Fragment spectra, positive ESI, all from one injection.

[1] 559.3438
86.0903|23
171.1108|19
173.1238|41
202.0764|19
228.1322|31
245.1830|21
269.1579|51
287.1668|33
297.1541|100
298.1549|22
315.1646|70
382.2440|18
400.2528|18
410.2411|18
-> Likely formula C25H46N6O8 ([M+H]+, ion C25H47N6O8+). Retention time: 3.6 min.
Annotated peaks: 400.2528: C18H34N5O5+ (loss of C7H13NO3) | 315.1646: C13H23N4O5+ | 287.1668: C7H23N6O6+ | 269.1579: C11H25O7+ | 228.1322: C8H16N6O2+• | 202.0764: C16H10+•

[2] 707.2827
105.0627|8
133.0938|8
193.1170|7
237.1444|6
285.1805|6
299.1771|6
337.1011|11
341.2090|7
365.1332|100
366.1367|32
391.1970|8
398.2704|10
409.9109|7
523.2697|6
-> Formula C33H36F2N10O6 ([M+H]+), rings plus double bonds: 20. No structure assigned. Retention time: 4.5 min.
Annotated peaks: 193.1170: C7H17N2O4+

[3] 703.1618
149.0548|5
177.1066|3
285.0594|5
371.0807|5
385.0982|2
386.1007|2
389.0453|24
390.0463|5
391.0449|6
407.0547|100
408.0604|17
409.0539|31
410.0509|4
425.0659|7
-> The ion is best explained as C28H32FN2O18+. Retention time: 6.4 min.
Annotated peaks: 149.0548: C4H9N2O4+

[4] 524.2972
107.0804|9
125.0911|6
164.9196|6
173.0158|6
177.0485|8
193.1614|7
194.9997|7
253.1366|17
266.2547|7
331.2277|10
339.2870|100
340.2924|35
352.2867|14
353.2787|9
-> Composition C24H47NO9P+; not identified further. Class: Glycerophospholipids. Retention time: 6.6 min.
Annotated peaks: 353.2787: C18H42O4P+ (loss of C6H5NO5) | 339.2870: C21H39O3+ (loss of C3H8NO6P)

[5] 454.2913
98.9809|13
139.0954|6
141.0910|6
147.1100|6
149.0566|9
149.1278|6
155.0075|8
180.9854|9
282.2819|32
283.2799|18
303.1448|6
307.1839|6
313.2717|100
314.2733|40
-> Level 3: LPE 16:0 | C21H44NO7P | [M+H]+. Retention time: 6.6 min.
Annotated peaks: 313.2717: C19H37O3+ (loss of C2H8NO4P) | 141.0910: C8H13O2+

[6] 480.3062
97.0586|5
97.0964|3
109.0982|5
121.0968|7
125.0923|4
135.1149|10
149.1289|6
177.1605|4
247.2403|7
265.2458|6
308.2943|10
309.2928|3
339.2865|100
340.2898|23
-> lysophosphatidylethanolamine; LPE 18:1; C23H46NO7P; [M+H]+. Double-bond position and branching are not determined. Retention time: 6.7 min.
Annotated peaks: 308.2943: C20H38NO+ (loss of C3H9O6P) | 247.2403: C18H31+

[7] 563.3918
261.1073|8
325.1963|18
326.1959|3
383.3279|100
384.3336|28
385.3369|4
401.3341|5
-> Likely formula C33H54O7 ([M+H]+, ion C33H55O7+). Class: Steroids and steroid derivatives. Retention time: 7.7 min.
Annotated peaks: 383.3279: C27H43O+ (loss of C6H12O6)

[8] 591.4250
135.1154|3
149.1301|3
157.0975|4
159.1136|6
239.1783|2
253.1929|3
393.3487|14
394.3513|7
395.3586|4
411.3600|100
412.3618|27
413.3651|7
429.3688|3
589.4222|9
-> Likely formula C35H58O7 ([M+H]+, ion C35H59O7+). Retention time: 8.2 min.
Possible structures for C35H58O7 [M+H]+ (probability): CCC(CCC(C)C1CCC2C3C(=O)C=C4CC(OC5OC(CO)C(O)C(O)C5O)CCC4(C)C3CCC12C)C(C)C (47%) | none of these (53%)
Annotated peaks: 411.3600: C29H47O+ (loss of C6H12O6) | 393.3487: C29H45+ (loss of C6H14O7)

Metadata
Sample origin: Homo sapiens
Mass spectrometer: maXis
Study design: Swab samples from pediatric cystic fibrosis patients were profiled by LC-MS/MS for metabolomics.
Clinical group: pediatric cystic fibrosis
Method: maXis LC-MS/MS
Title: Pediatric CF samples
